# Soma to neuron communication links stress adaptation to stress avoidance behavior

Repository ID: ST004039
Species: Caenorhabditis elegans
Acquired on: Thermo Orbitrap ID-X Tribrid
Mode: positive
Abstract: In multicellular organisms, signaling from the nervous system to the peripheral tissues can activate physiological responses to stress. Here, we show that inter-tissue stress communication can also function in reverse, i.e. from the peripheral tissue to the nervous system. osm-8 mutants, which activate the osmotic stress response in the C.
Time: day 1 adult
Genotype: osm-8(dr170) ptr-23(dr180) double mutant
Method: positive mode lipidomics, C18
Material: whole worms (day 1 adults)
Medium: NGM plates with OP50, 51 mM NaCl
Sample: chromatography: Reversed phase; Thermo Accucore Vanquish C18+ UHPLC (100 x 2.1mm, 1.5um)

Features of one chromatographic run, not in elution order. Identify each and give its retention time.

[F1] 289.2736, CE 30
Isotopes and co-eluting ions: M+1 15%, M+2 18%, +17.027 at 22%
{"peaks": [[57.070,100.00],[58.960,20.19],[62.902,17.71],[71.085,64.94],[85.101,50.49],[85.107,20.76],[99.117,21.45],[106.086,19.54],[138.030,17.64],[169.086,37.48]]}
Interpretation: Ion formula C17H37O3+; adduct and structure open. Confidence 0.97. RT = 3.4 min.
Peaks:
  57.070: C4H9+
  71.085: C5H11+
  85.101: C6H13+
  99.117: C7H15+

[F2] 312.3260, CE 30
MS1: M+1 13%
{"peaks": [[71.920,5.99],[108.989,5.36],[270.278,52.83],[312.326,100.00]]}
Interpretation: Ion formula C20H42NO+; adduct and structure open. Confidence 0.99. RT = 3.6 min.
Peaks:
  270.278: C17H36NO+
  312.326: C20H42NO+ (precursor)

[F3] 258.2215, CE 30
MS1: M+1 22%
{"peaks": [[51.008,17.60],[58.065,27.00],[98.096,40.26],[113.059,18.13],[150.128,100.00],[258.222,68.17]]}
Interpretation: Tentative composition C18H28N+. Confidence 0.72. RT = 2.6 min.
Peaks:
  58.065: C3H8N+
  98.096: C6H12N+
  150.128: C10H16N+
  258.222: C18H28N+ (precursor)

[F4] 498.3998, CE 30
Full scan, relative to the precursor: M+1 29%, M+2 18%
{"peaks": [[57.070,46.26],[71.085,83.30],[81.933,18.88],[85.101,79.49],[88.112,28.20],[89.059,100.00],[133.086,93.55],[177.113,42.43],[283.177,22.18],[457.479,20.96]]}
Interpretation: Ion formula C25H56NO8+; adduct and structure open. Class: Organooxygen compounds. Confidence 1.00. RT = 2.3 min.
Peaks:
  57.070: C4H9+
  71.085: C5H11+
  85.101: C6H13+
  89.059: C4H9O2+
  133.086: C6H13O3+

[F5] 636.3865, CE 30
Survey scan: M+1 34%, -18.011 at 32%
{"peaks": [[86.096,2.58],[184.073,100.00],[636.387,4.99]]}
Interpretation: Ion formula C31H59NO10P+; adduct and structure open. Class: Glycerophospholipids. Confidence 0.98. RT = 3.0 min.
Peaks:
  184.073: C5H15NO4P+
  636.387: C31H59NO10P+ (precursor)

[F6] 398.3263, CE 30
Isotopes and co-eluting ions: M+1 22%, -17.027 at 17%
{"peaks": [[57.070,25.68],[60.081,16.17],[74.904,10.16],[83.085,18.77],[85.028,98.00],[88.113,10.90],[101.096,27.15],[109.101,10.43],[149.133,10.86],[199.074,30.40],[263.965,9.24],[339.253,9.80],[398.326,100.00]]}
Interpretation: acylcarnitine; CAR 16:1; C23H43NO4; [M+H]+. RT = 2.0 min.
Peaks:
  57.070: C4H9+
  60.081: C3H10N+
  83.085: C6H11+
  85.028: C4H5O2+
  88.113: C5H14N+
  101.096: C6H13O+
  109.101: C8H13+
  149.133: C11H17+
  339.253: C20H35O4+
  398.326: C23H44NO4+ (precursor)

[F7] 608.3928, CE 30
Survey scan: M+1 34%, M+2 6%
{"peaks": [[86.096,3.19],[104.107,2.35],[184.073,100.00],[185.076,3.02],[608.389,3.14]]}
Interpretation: Ion formula C30H59NO9P+; adduct and structure open. Class: Glycerophospholipids. Confidence 0.96. RT = 3.2 min.
Peaks:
  184.073: C5H15NO4P+
  608.389: C30H59NO9P+ (precursor)

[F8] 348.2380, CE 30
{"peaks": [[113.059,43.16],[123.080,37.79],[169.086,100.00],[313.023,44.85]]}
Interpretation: Ion formula C17H34NO6+; adduct and structure open. Confidence 0.92. RT = 2.8 min.
Peaks:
  113.059: C6H9O2+
  123.080: C8H11O+
  169.086: C9H13O3+

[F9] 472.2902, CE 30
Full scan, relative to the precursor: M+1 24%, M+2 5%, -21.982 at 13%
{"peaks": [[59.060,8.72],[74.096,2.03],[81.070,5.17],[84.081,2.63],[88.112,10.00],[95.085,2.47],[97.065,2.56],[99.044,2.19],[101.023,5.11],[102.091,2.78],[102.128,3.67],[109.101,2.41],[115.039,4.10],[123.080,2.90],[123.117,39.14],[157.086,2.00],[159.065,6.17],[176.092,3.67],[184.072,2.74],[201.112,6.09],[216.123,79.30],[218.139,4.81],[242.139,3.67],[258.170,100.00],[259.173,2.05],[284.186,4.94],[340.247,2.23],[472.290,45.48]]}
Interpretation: Formula only (level 4): ion C24H42NO8+; adduct uncertain. RT = 1.8 min.
Peaks:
  81.070: C6H9+
  101.023: C4H5O3+
  115.039: C5H7O3+
  123.117: C9H15+
  159.065: C7H11O4+
  201.112: C10H17O4+
  216.123: C10H18NO4+
  218.139: C10H20NO4+
  258.170: C13H24NO4+
  284.186: C15H26NO4+
  472.290: C24H42NO8+ (precursor)

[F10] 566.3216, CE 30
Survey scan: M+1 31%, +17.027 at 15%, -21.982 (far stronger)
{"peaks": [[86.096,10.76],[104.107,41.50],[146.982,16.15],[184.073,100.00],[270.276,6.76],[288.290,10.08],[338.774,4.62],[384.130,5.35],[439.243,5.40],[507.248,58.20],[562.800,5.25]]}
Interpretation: Ion formula C28H50NNaO7P+; adduct and structure open. Class: Glycerophospholipids. Confidence 0.98. RT = 2.2 min.
Peaks:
  86.096: C5H12N+
  104.107: C5H14NO+
  146.982: C2H5NaO4P+
  507.248: C25H41NaO7P+

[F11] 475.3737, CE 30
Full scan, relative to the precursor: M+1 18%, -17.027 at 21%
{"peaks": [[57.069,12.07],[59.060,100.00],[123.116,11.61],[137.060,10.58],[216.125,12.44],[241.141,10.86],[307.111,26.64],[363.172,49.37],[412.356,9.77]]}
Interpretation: Ion formula C25H51N2O6+; adduct and structure open. Another ion of the same compound would help confirm this. Confidence 0.94. RT = 3.5 min.
Peaks:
  57.069: C4H9+
  59.060: C2H7N2+
  123.116: C9H15+
  137.060: C8H9O2+
  216.125: C13H16N2O+•

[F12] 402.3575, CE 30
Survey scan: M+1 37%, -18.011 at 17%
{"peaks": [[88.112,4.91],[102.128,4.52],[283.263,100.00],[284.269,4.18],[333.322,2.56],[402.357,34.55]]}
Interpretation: Ion formula C23H48NO4+; adduct and structure open. Confidence 0.90. RT = 2.9 min.
Peaks:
  88.112: C5H14N+
  102.128: C6H16N+
  283.263: C18H35O2+
  402.357: C23H48NO4+ (precursor)

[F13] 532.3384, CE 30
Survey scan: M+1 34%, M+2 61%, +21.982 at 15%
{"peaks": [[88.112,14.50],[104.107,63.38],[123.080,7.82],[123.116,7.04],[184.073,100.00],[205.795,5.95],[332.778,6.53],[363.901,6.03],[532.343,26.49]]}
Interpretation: LPC 19:3, C27H50NO7P, [M+H]+; lysophosphatidylcholine by its class-specific fragments. RT = 2.4 min.
Peaks:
  88.112: C5H14N+
  104.107: C5H14NO+
  123.080: C8H11O+
  123.116: C9H15+
  184.073: C5H15NO4P+
  532.343: C27H51NO7P+ (precursor)

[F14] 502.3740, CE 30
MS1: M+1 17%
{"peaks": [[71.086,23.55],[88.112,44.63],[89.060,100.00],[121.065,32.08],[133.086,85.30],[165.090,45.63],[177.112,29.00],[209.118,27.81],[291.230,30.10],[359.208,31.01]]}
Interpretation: Ion formula C27H52NO7+; adduct and structure open. Class: Benzene and substituted derivatives. Confidence 1.00. RT = 2.8 min.
Peaks:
  71.086: C5H11+
  121.065: C8H9O+
  165.090: C10H13O2+

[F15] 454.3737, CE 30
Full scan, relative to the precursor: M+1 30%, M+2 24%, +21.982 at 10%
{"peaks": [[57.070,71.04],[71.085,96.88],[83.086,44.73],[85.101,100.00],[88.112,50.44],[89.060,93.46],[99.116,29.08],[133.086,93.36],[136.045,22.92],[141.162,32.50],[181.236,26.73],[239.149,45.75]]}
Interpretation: Ion formula C23H52NO7+; adduct and structure open. Class: Organooxygen compounds. Confidence 0.99. RT = 2.4 min.
Peaks:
  57.070: C4H9+
  71.085: C5H11+
  83.086: C6H11+
  85.101: C6H13+
  89.060: C4H9O2+
  99.116: C7H15+
  133.086: C6H13O3+
  239.149: C10H23O6+

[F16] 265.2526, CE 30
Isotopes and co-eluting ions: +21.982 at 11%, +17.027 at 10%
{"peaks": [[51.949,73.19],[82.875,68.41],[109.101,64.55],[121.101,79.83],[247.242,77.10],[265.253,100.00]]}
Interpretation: Ion formula C18H33O+; adduct and structure open. Possibly formed in the source. Confidence 1.00. RT = 3.5 min.
Peaks:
  109.101: C8H13+
  121.101: C9H13+
  247.242: C18H31+
  265.253: C18H33O+ (precursor)

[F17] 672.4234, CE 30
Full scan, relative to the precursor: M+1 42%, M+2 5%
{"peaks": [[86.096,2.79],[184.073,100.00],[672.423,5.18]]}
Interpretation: Ion formula C35H63NO9P+; adduct and structure open. Class: Glycerophospholipids. Confidence 0.96. RT = 3.6 min.
Peaks:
  184.073: C5H15NO4P+
  672.423: C35H63NO9P+ (precursor)

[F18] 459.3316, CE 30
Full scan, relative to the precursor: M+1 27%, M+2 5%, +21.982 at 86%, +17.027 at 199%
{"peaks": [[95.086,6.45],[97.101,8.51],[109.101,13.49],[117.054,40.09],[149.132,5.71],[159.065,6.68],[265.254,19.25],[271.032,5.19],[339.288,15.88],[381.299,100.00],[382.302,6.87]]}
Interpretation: C25H47O7+; most likely C25H46O7 as [M+H]+. No structure assigned. Confidence 0.98. RT = 3.7 min.
Structure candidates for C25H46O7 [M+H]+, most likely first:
  CCCCCCCCCCCCCCCC(CC(=O)OC(CO)COC(C)=O)OC(C)=O, p=0.09
  something else, p=0.91
Peaks:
  95.086: C7H11+
  97.101: C7H13+
  109.101: C8H13+
  117.054: C5H9O3+
  149.132: C11H17+
  159.065: C7H11O4+
  381.299: C23H41O4+

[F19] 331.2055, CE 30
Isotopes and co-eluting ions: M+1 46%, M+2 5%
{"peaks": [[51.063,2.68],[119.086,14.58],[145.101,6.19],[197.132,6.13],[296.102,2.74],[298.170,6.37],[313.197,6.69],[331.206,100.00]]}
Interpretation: C24H27O+; most likely C24H26O as [M+H]+. No structure assigned. Class: Benzene and substituted derivatives. Confidence 0.95. RT = 4.1 min.
Structure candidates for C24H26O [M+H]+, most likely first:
  2,6-bis[(3,4-dimethylphenyl)methylidene]cyclohexan-1-one, Cc1ccc(C=C2CCCC(=Cc3ccc(C)c(C)c3)C2=O)cc1C, p=0.28
  2,6-bis[(2,4-dimethylphenyl)methylidene]cyclohexan-1-one, Cc1ccc(C=C2CCCC(=Cc3ccc(C)cc3C)C2=O)c(C)c1, p=0.07
  Cc1cc(C)cc(C=C2CCCC(=Cc3cc(C)cc(C)c3)C2=O)c1 (in silico), p=0.05
  2,6-bis[(2,5-dimethylphenyl)methylidene]cyclohexan-1-one, Cc1ccc(C)c(C=C2CCCC(=Cc3cc(C)ccc3C)C2=O)c1, p=0.04
  something else, p=0.56
Peaks:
  119.086: C9H11+
  145.101: C11H13+
  197.132: C15H17+
  298.170: C23H22+•
  331.206: C24H27O+ (precursor)

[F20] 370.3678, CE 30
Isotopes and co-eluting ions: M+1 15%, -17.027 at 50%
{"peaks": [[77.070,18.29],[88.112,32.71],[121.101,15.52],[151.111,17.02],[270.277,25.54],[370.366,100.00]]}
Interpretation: Ion formula C23H48NO2+; adduct and structure open. Confidence 0.93. RT = 3.1 min.
Peaks:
  88.112: C5H14N+
  121.101: C9H13+
  151.111: C10H15O+
  370.366: C23H48NO2+ (precursor)

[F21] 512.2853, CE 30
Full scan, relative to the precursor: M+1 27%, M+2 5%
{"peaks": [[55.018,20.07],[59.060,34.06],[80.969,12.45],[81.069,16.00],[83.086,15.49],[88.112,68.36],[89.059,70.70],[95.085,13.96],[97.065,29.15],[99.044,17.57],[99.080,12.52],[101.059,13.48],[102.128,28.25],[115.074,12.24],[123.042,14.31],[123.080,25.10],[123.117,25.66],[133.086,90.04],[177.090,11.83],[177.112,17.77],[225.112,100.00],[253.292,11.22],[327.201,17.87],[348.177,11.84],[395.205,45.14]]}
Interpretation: Tentative composition C26H42NO9+. Confidence 0.81. RT = 1.7 min.
Peaks:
  55.018: C3H3O+
  81.069: C6H9+
  83.086: C6H11+
  89.059: C4H9O2+
  95.085: C7H11+
  97.065: C6H9O+
  99.044: C5H7O2+
  99.080: C6H11O+
  101.059: C5H9O2+
  115.074: C6H11O2+
  123.080: C8H11O+
  123.117: C9H15+
  133.086: C6H13O3+
  177.090: C11H13O2+
  177.112: C8H17O4+
  225.112: C12H17O4+
  327.201: C14H31O8+
  395.205: C21H31O7+
